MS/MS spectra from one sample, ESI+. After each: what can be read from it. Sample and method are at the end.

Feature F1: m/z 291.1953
strong (>30%): 151.0754 [C9H11O2+] 207.1380 [C13H19O2+ loss of C5H8O] 291.1953 [precursor] 123.0806 [C8H11O+]
medium (5-30%): 189.1274 [C13H17O+] 111.0807 [C7H11O+] 233.1535 [C15H21O2+ loss of C3H6O] 197.1170 [C11H17O3+ loss of C7H10] 95.0861 [C7H11+] 145.1011 [C11H13+] 119.0858 [C9H11+] 93.0704 [C7H9+] 109.0651 [C7H9O+] 273.1850 [C18H25O2+ loss of H2O] 105.0703 [C8H9+] 139.0389 [C7H7O3+] 81.0705 [C6H9+] 107.0858 [C8H11+] 133.1012 [C10H13+] 147.1166 [C11H15+] 135.0806 [C9H11O+] 121.1013 [C9H13+] 131.0858 [C10H11+] 191.1430 [C13H19O+] 173.1327 [C13H17+] 67.0551 [C5H7+] 79.0548 [C6H7+] 179.1071 [C11H15O2+] 157.1012 [C12H13+] 91.0549 [C7H7+] 215.1432 [C15H19O+ loss of C3H8O2]
weak (<5%): 107.0495 [C7H7O+] 192.1144 109.1014 [C8H13+] 95.0498 [C6H7O+] 161.0962 [C11H13O+]
Interpretation: Ion formula C18H27O3+; adduct and structure open. (p = 0.99). Energy setting: 27.5.

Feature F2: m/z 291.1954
strong (>30%): 151.0754 [C9H11O2+] 291.1953 [precursor] 207.1380 [C13H19O2+ loss of C5H8O] 233.1536 [C15H21O2+ loss of C3H6O] 111.0808 [C7H11O+] 123.0806 [C8H11O+]
medium (5-30%): 189.1275 [C13H17O+] 95.0860 [C7H11+] 107.0496 [C7H7O+] 197.1170 [C11H17O3+ loss of C7H10] 191.1431 [C13H19O+] 93.0704 [C7H9+] 133.1013 [C10H13+] 107.0859 [C8H11+] 105.0702 [C8H9+] 79.0549 [C6H7+] 55.0551 [C4H7+] 273.1853 [C18H25O2+ loss of H2O] 119.0860 [C9H11+] 83.0861 [C6H11+] 173.1329 [C13H17+] 121.1013 [C9H13+] 81.0705 [C6H9+] 145.1013 [C11H13+] 149.0960 [C10H13O+] 147.1171 [C11H15+] 139.0391 [C7H7O3+] 91.0549 [C7H7+] 97.0653 [C6H9O+] 135.0806 [C9H11O+] 109.0653 [C7H9O+] 131.0854 [C10H11+] 157.1017 [C12H13+]
weak (<5%): 71.0499 [C4H7O+] 95.0495 [C6H7O+] 179.1066 [C11H15O2+]
Interpretation: Ion formula C18H27O3+; adduct and structure open. (p = 0.99). Energy setting: 27.5.

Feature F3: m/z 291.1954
strong (>30%): 147.0441 [C9H7O2+] 165.0549 [C9H9O3+] 93.0704 [C7H9+]
medium (5-30%): 79.0549 [C6H7+] 107.0859 [C8H11+] 119.0495 [C8H7O+] 91.0548 [C7H7+] 121.1013 [C9H13+] 81.0705 [C6H9+] 95.0861 [C7H11+] 135.1169 [C10H15+] 67.0550 [C5H7+] 149.1322 [C11H17+] 105.0705 [C8H9+] 139.0390 [C7H7O3+] 291.1980 [precursor] 123.0445 [C7H7O2+] 119.0857 [C9H11+] 69.0707 [C5H9+] 133.1016 [C10H13+] 249.1855 [C16H25O2+ loss of C2H2O] 83.0866 241.1951 55.0552 [C4H7+] 145.1010 [C11H13+]
weak (<5%): 109.0648 [C7H9O+] 263.0706 163.1119 107.0497 109.1012 147.1170 253.8048 172.0463 52.0332
Interpretation: Ion formula C18H27O3+; adduct and structure open. (p = 0.99). Energy setting: 27.5.

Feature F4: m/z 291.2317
strong (>30%): 291.2317 [precursor] 93.0704 [C7H9+] 79.0549 [C6H7+] 107.0859 [C8H11+] 135.1168 [C10H15+] 121.1014 [C9H13+] 81.0705 [C6H9+] 95.0860 [C7H11+] 149.1325 [C11H17+] 67.0550 [C5H7+]
medium (5-30%): 91.0547 [C7H7+] 55.0551 [C4H7+] 105.0703 [C8H9+] 69.0707 [C5H9+] 109.1015 [C8H13+] 133.1013 [C10H13+] 119.0857 [C9H11+] 109.0650 [C7H9O+] 147.1168 [C11H15+] 163.1482 [C12H19+] 259.2057 [C18H27O+ loss of CH4O] 83.0863 [C6H11+] 95.0497 [C6H7O+] 161.1326 [C12H17+] 131.0856 [C10H11+] 165.1274 [C11H17O+] 175.1481 [C13H19+] 241.1949 [C18H25+ loss of CH6O2] 97.1014 [C7H13+]
weak (<5%): 145.1011 [C11H13+] 159.1167 [C12H15+] 185.1329 85.0652 [C5H9O+] 117.0699 [C9H9+] 57.0708 [C4H9+] 235.1679
Interpretation: Ion formula C19H31O2+; adduct and structure open. Likely class: Fatty Acyls. (p = 1.00). Energy setting: 27.5.

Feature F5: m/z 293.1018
strong (>30%): 147.0441 [C9H7O2+]
medium (5-30%): 119.0494 [C8H7O+] 91.0548 [C7H7+]
weak (<5%): 85.0291 83.0497 275.0902 107.0495 293.1031 [precursor]
Interpretation: Ion formula C15H17O6+; adduct and structure open. Likely class: Cinnamic acids and derivatives. (p = 0.99). Energy setting: 27.5.

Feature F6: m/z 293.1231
strong (>30%): 85.0291 [C4H5O2+] 71.0499 [C4H7O+]
medium (5-30%): 83.0498 [C5H7O+] 129.0548 [C6H9O3+] 111.0444 [C6H7O2+] 81.0706 [C6H9+] 67.0551 [C5H7+] 153.0544 [C8H9O3+] 147.0652 [C6H11O4+] 57.0344 [C3H5O+] 69.0343 [C4H5O+] 95.0497 [C6H7O+] 239.0914 [C12H15O5+ loss of 3 H2O] 75.0448 [C3H7O2+] 149.0962 [C10H13O+] 95.0862 [C7H11+] 171.0652 [C8H11O4+] 55.0551 [C4H7+] 91.0548 [C7H7+] 105.0705 [C8H9+] 123.0443 [C7H7O2+] 257.1021 [C12H17O6+ loss of 2 H2O] 109.1015 [C8H13+] 139.0389 [C7H7O3+] 201.0762 [C9H13O5+ loss of C3H8O3]
weak (<5%): 131.0855 [C10H11+] 71.0135 [C3H3O2+] 97.0288 [C5H5O2+] 109.0286 [C6H5O2+] 73.0290 [C3H5O2+] 119.0858 [C9H11+] 127.0390 [C6H7O3+] 81.0341 [C5H5O+] 99.0445 [C5H7O2+] 275.1128 [C12H19O7+ loss of H2O] 93.0704 [C7H9+]
Interpretation: Ion formula C12H21O8+; adduct and structure open. (p = 1.00). Energy setting: 27.5.

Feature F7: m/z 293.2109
strong (>30%): 275.2005 [C18H27O2+ loss of H2O] 81.0705 [C6H9+] 95.0860 [C7H11+] 107.0859 [C8H11+] 67.0550 [C5H7+] 79.0549 [C6H7+] 293.2111 [precursor] 93.0704 [C7H9+] 105.0703 [C8H9+] 69.0706 [C5H9+]
medium (5-30%): 91.0547 [C7H7+] 55.0551 [C4H7+] 109.1015 [C8H13+] 133.1012 [C10H13+] 119.0857 [C9H11+] 121.1014 [C9H13+] 97.0653 [C6H9O+] 83.0862 [C6H11+] 257.1897 [C18H25O+ loss of 2 H2O] 149.0959 [C10H13O+] 109.0651 [C7H9O+] 131.0857 [C10H11+] 147.1168 [C11H15+] 145.1012 [C11H13+] 95.0496 [C6H7O+] 55.0187 [C3H3O+] 97.1017 [C7H13+] 117.0701 [C9H9+] 123.1171 [C9H15+] 163.1114 [C11H15O+] 107.0495 [C7H7O+] 135.1167 [C10H15+] 147.0439 [C9H7O2+] 81.0341 [C5H5O+] 125.0962 [C8H13O+] 159.1166 [C12H15+]
Interpretation: Ion formula C18H29O3+; adduct and structure open. Likely class: Fatty Acyls. (p = 1.00). Energy setting: 27.5.

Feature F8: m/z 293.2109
strong (>30%): 275.2004 [C18H27O2+ loss of H2O] 107.0859 [C8H11+] 81.0705 [C6H9+] 67.0550 [C5H7+] 79.0549 [C6H7+]
medium (5-30%): 105.0703 [C8H9+] 93.0703 [C7H9+] 95.0860 [C7H11+] 97.0652 [C6H9O+] 91.0547 [C7H7+] 293.2111 [precursor] 133.1013 [C10H13+] 55.0551 [C4H7+] 69.0706 [C5H9+] 119.0858 [C9H11+] 149.0960 [C10H13O+] 55.0187 [C3H3O+] 109.1015 [C8H13+] 121.1014 [C9H13+] 145.1014 [C11H13+] 257.1903 [C18H25O+ loss of 2 H2O] 131.0856 [C10H11+] 97.1016 [C7H13+] 125.0962 [C8H13O+] 147.1167 [C11H15+] 83.0862 [C6H11+] 109.0650 [C7H9O+] 189.1123 135.1167 [C10H15+] 247.2059 [C17H27O+ loss of CH2O2] 95.0496 [C6H7O+] 159.1168 [C12H15+] 163.1115 [C11H15O+] 117.0699 [C9H9+] 107.0497 [C7H7O+] 123.1169 [C9H15+]
Interpretation: Likely formula C18H28O3 ([M+H]+, ion C18H29O3+). (p = 0.78). Energy setting: 27.5.

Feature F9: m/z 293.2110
strong (>30%): 275.2005 [C18H27O2+ loss of H2O] 93.0704 [C7H9+] 105.0702 [C8H9+] 79.0549 [C6H7+] 107.0859 [C8H11+] 91.0548 [C7H7+] 119.0858 [C9H11+]
medium (5-30%): 81.0705 [C6H9+] 219.1742 [C15H23O+ loss of C3H6O2] 67.0550 [C5H7+] 221.1538 [C14H21O2+ loss of C4H8O] 185.1323 133.1011 [C10H13+] 147.1168 [C11H15+] 95.0859 [C7H11+] 69.0706 [C5H9+] 203.1431 [C14H19O+ loss of C4H10O2] 57.0344 [C3H5O+] 293.2106 [precursor] 145.1010 [C11H13+] 159.1170 [C12H15+] 257.1901 [C18H25O+ loss of 2 H2O] 131.0855 [C10H11+] 121.1014 [C9H13+] 117.0700 [C9H9+] 55.0551 [C4H7+] 97.0653 [C6H9O+] 95.0496 [C6H7O+] 149.0964 [C10H13O+] 161.1328 [C12H17+] 239.1788 [C18H23+ loss of 3 H2O] 173.1328 [C13H17+] 83.0861 [C6H11+] 109.0651 [C7H9O+] 143.0856 [C11H11+] 55.0186 [C3H3O+]
Interpretation: Ion formula C18H29O3+; adduct and structure open. (p = 1.00). Energy setting: 27.5.

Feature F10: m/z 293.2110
strong (>30%): 275.2007 [C18H27O2+ loss of H2O] 107.0859 [C8H11+] 79.0550 [C6H7+] 67.0551 [C5H7+] 105.0702 [C8H9+] 55.0551 [C4H7+] 81.0706 [C6H9+] 293.2111 [precursor] 95.0860 [C7H11+] 93.0704 [C7H9+] 91.0548 [C7H7+]
medium (5-30%): 133.1012 [C10H13+] 119.0859 [C9H11+] 121.1013 [C9H13+] 97.1017 [C7H13+] 69.0707 [C5H9+] 125.0965 [C8H13O+] 83.0862 [C6H11+] 95.0498 [C6H7O+] 147.1168 [C11H15+] 109.1014 [C8H13+] 189.1125 145.1010 [C11H13+] 131.0857 [C10H11+] 97.0654 [C6H9O+] 149.0959 [C10H13O+] 257.1901 [C18H25O+ loss of 2 H2O] 55.0188 [C3H3O+] 107.0497 [C7H7O+] 137.0598 [C8H9O2+] 137.0961 [C9H13O+] 159.1168 [C12H15+] 109.0652 [C7H9O+] 163.1115 [C11H15O+] 135.1168 [C10H15+] 117.0701 [C9H9+]
Interpretation: Ion formula C18H29O3+; adduct and structure open. Likely class: Fatty Acyls. (p = 1.00). Energy setting: 27.5.

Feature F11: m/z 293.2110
strong (>30%): 107.0859 [C8H11+] 275.2005 [C18H27O2+ loss of H2O] 79.0549 [C6H7+]
medium (5-30%): 105.0703 [C8H9+] 91.0548 [C7H7+] 67.0550 [C5H7+] 81.0705 [C6H9+] 93.0705 [C7H9+] 55.0551 [C4H7+] 97.0653 [C6H9O+] 97.1015 [C7H13+] 125.0963 [C8H13O+] 189.1120 69.0707 [C5H9+] 133.1014 [C10H13+] 293.2109 [precursor] 55.0187 [C3H3O+] 95.0860 [C7H11+] 83.0862 [C6H11+] 149.0962 [C10H13O+] 119.0858 [C9H11+] 257.1902 [C18H25O+ loss of 2 H2O] 145.1011 [C11H13+] 147.1171 [C11H15+] 131.0854 [C10H11+] 107.0496 [C7H7O+] 159.1169 [C12H15+] 109.0651 [C7H9O+] 109.1018 [C8H13+] 121.1013 [C9H13+] 117.0701 [C9H9+] 95.0494 [C6H7O+] 163.1119 [C11H15O+] 83.0497 [C5H7O+] 151.1118 [C10H15O+] 135.1167 [C10H15+]
Interpretation: Ion formula C18H29O3+; adduct and structure open. Likely class: Fatty Acyls. (p = 1.00). Energy setting: 27.5.

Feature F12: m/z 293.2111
strong (>30%): 275.2007 [C18H27O2+ loss of H2O] 79.0549 [C6H7+] 149.0961 [C10H13O+] 107.0859 [C8H11+] 55.0551 [C4H7+] 93.0704 [C7H9+] 67.0550 [C5H7+] 107.0495 [C7H7O+] 91.0549 [C7H7+] 81.0706 [C6H9+] 105.0703 [C8H9+]
medium (5-30%): 125.0964 [C8H13O+] 119.0858 [C9H11+] 97.1018 [C7H13+] 189.1119 133.1013 [C10H13+] 83.0497 [C5H7O+] 257.1902 [C18H25O+ loss of 2 H2O] 121.1013 [C9H13+] 147.1169 [C11H15+] 109.1015 [C8H13+] 83.0861 [C6H11+] 131.0854 [C10H11+] 95.0861 [C7H11+] 117.0702 [C9H9+] 69.0707 [C5H9+] 55.0187 [C3H3O+] 293.2109 [precursor] 229.1951 [C17H25+ loss of CH2O2 + H2O] 95.0499 [C6H7O+] 145.1012 [C11H13+] 135.0802 [C9H11O+] 159.1165 [C12H15+] 69.9266 123.1170 [C9H15+] 209.1534 [C13H21O2+ loss of C5H8O]
Interpretation: Ion formula C18H29O3+; adduct and structure open. Likely class: Fatty Acyls. (p = 1.00). Energy setting: 27.5.

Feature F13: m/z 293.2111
strong (>30%): 97.1017 [C7H13+] 189.1122 125.0963 [C8H13O+] 55.0551 [C4H7+] 83.0862 [C6H11+] 293.2114 [precursor] 275.2001 [C18H27O2+ loss of H2O] 81.0706 [C6H9+] 107.0860 [C8H11+] 67.0551 [C5H7+] 79.0549 [C6H7+]
medium (5-30%): 91.0548 [C7H7+] 69.0707 [C5H9+] 93.0705 [C7H9+] 131.0858 [C10H11+] 95.0861 [C7H11+] 105.0702 [C8H9+] 109.1015 [C8H13+] 133.1013 [C10H13+] 147.0440 [C9H7O2+] 117.0701 [C9H9+] 121.1013 [C9H13+] 69.9793 119.0855 [C9H11+] 135.0805 [C9H11O+] 83.0498 [C5H7O+] 55.0187 [C3H3O+] 143.1069 [C8H15O2+] 57.0344 [C3H5O+] 69.0342 [C4H5O+] 145.1011 [C11H13+] 135.1168 [C10H15+] 95.0497 [C6H7O+] 109.0653 [C7H9O+] 153.0914 [C9H13O2+] 147.1168 [C11H15+]
Interpretation: Ion formula C18H29O3+; adduct and structure open. (p = 1.00). Energy setting: 27.5.
Structure candidates, most likely first: 10-OPDA, CCC=CCC1C=CC(=O)C1CCCCCCCC(=O)O as [M+H]+, p=0.09 | 8-(3-hydroxy-5-oxo-2-pent-2-enylcyclopentyl)octanoic acid, CCC=CCC1C(O)CC(=O)C1CCCCCCCC(=O)O as [M+H-H2O]+, p=0.04 | something else, p=0.87

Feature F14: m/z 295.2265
strong (>30%): 277.2161 [C18H29O2+ loss of H2O] 67.0550 [C5H7+] 81.0705 [C6H9+] 71.0863 [C5H11+] 99.0809 [C6H11O+] 151.1119 [C10H15O+] 93.0703 [C7H9+] 79.0549 [C6H7+] 55.0551 [C4H7+] 95.0861 [C7H11+]
medium (5-30%): 107.0859 [C8H11+] 91.0547 [C7H7+] 125.0964 [C8H13O+] 69.0707 [C5H9+] 109.1015 [C8H13+] 97.1016 [C7H13+] 189.1126 161.1327 [C12H17+] 83.0861 [C6H11+] 105.0704 [C8H9+] 149.0961 [C10H13O+] 163.1118 [C11H15O+] 135.1167 [C10H15+] 121.1013 [C9H13+] 147.0440 295.2270 [precursor] 267.0653 133.1015 [C10H13+] 259.2060 [C18H27O+ loss of 2 H2O] 179.1429 [C12H19O+] 119.0856 [C9H11+] 239.0710 83.0497 [C5H7O+] 81.0341 [C5H5O+] 95.0498 [C6H7O+] 97.0651 [C6H9O+]
Interpretation: Ion formula C18H31O3+; adduct and structure open. (p = 1.00). Energy setting: 27.5.

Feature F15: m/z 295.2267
strong (>30%): 277.2163 [C18H29O2+ loss of H2O] 67.0550 [C5H7+] 55.0551 [C4H7+] 81.0705 [C6H9+] 97.1017 [C7H13+] 79.0549 [C6H7+] 93.0704 [C7H9+] 107.0859 [C8H11+]
medium (5-30%): 71.0863 [C5H11+] 189.1123 125.0961 [C8H13O+] 99.0809 [C6H11O+] 109.1016 [C8H13+] 151.1118 [C10H15O+] 95.0861 [C7H11+] 69.0706 [C5H9+] 83.0862 [C6H11+] 81.0342 [C5H5O+] 91.0548 [C7H7+] 135.1169 [C10H15+] 137.0597 [C8H9O2+] 133.1011 [C10H13+] 105.0703 [C8H9+] 161.1326 [C12H17+] 95.0497 [C6H7O+] 121.1015 [C9H13+] 149.1329 [C11H17+] 119.0856 [C9H11+] 259.2064 [C18H27O+ loss of 2 H2O] 138.0629 83.0497 [C5H7O+] 147.1166 [C11H15+] 163.1117 [C11H15O+] 179.1433 [C12H19O+] 70.0532 241.1950 [C18H25+ loss of 3 H2O]
Interpretation: Ion formula C18H31O3+; adduct and structure open. (p = 1.00). Energy setting: 27.5.

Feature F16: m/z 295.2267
strong (>30%): 277.2162 [C18H29O2+ loss of H2O] 81.0341 [C5H5O+] 67.0550 [C5H7+] 81.0706 [C6H9+] 151.1117 [C10H15O+] 95.0497 [C6H7O+] 69.0707 [C5H9+]
medium (5-30%): 79.0549 [C6H7+] 93.0705 [C7H9+] 107.0859 [C8H11+] 55.0551 [C4H7+] 95.0860 [C7H11+] 133.1012 [C10H13+] 91.0548 [C7H7+] 105.0703 [C8H9+] 109.1016 [C8H13+] 53.0394 [C4H5+] 83.0497 [C5H7O+] 119.0858 [C9H11+] 165.1277 [C11H17O+] 259.2059 [C18H27O+ loss of 2 H2O] 83.0862 [C6H11+] 161.1326 [C12H17+] 231.2108 [C17H27+ loss of CH2O2 + H2O] 121.1012 [C9H13+] 147.1166 [C11H15+] 149.1325 [C11H17+] 109.0648 [C7H9O+] 71.0703 249.2204 241.1952 [C18H25+ loss of 3 H2O] 123.1171 [C9H15+]
weak (<5%): 125.0960 [C8H13O+] 163.1481 [C12H19+] 179.1433 [C12H19O+] 135.0806 [C9H11O+]
Interpretation: Ion formula C18H31O3+; adduct and structure open. (p = 1.00). Energy setting: 27.5.

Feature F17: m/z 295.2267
strong (>30%): 277.2161 [C18H29O2+ loss of H2O] 81.0342 [C5H5O+] 67.0550 [C5H7+] 81.0706 [C6H9+] 69.0707 [C5H9+] 93.0704 [C7H9+] 79.0549 [C6H7+] 151.1119 [C10H15O+]
medium (5-30%): 95.0497 [C6H7O+] 105.0703 [C8H9+] 107.0859 [C8H11+] 91.0547 [C7H7+] 133.1013 [C10H13+] 95.0860 [C7H11+] 55.0551 [C4H7+] 53.0395 [C4H5+] 83.0499 [C5H7O+] 161.1328 [C12H17+] 109.1015 [C8H13+] 83.0862 [C6H11+] 119.0857 [C9H11+] 241.1945 [C18H25+ loss of 3 H2O] 135.1166 [C10H15+] 147.1167 [C11H15+] 121.1013 [C9H13+] 97.1015 [C7H13+] 109.0653 [C7H9O+] 149.1319 [C11H17+] 207.1381 [C13H19O2+ loss of C5H12O] 277.1223 123.1171 [C9H15+] 259.2063 [C18H27O+ loss of 2 H2O] 57.0707 [C4H9+] 125.0964 [C8H13O+] 55.0187 [C3H3O+] 131.0858 [C10H11+]
Interpretation: Ion formula C18H31O3+; adduct and structure open. (p = 1.00). Energy setting: 27.5.

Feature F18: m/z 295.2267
strong (>30%): 277.2161 [C18H29O2+ loss of H2O] 67.0550 [C5H7+] 81.0705 [C6H9+] 295.2265 [precursor] 93.0704 [C7H9+] 55.0551 [C4H7+] 95.0861 [C7H11+] 79.0549 [C6H7+]
medium (5-30%): 71.0863 [C5H11+] 91.0548 [C7H7+] 99.0808 [C6H11O+] 151.1119 [C10H15O+] 83.0862 [C6H11+] 107.0860 [C8H11+] 69.0707 [C5H9+] 105.0702 [C8H9+] 55.0187 [C3H3O+] 109.1015 [C8H13+] 133.1012 [C10H13+] 111.0808 [C7H11O+] 147.1169 [C11H15+] 97.1015 [C7H13+] 121.1015 [C9H13+] 135.1169 [C10H15+] 165.1277 [C11H17O+] 163.1118 [C11H15O+] 95.0496 [C6H7O+] 83.0497 [C5H7O+] 119.0857 [C9H11+] 259.2056 [C18H27O+ loss of 2 H2O] 161.1324 [C12H17+] 125.0961 [C8H13O+] 279.1014 81.0342 [C5H5O+] 97.0653 [C6H9O+] 179.1430 [C12H19O+]
Interpretation: Ion formula C18H31O3+; adduct and structure open. (p = 1.00). Energy setting: 27.5.

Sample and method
Study organism: Michelia maudiae
Instrument: Q Exactive
Title: Reference metabolome of Michelia maudiae, several tissues, redundant spectra removed
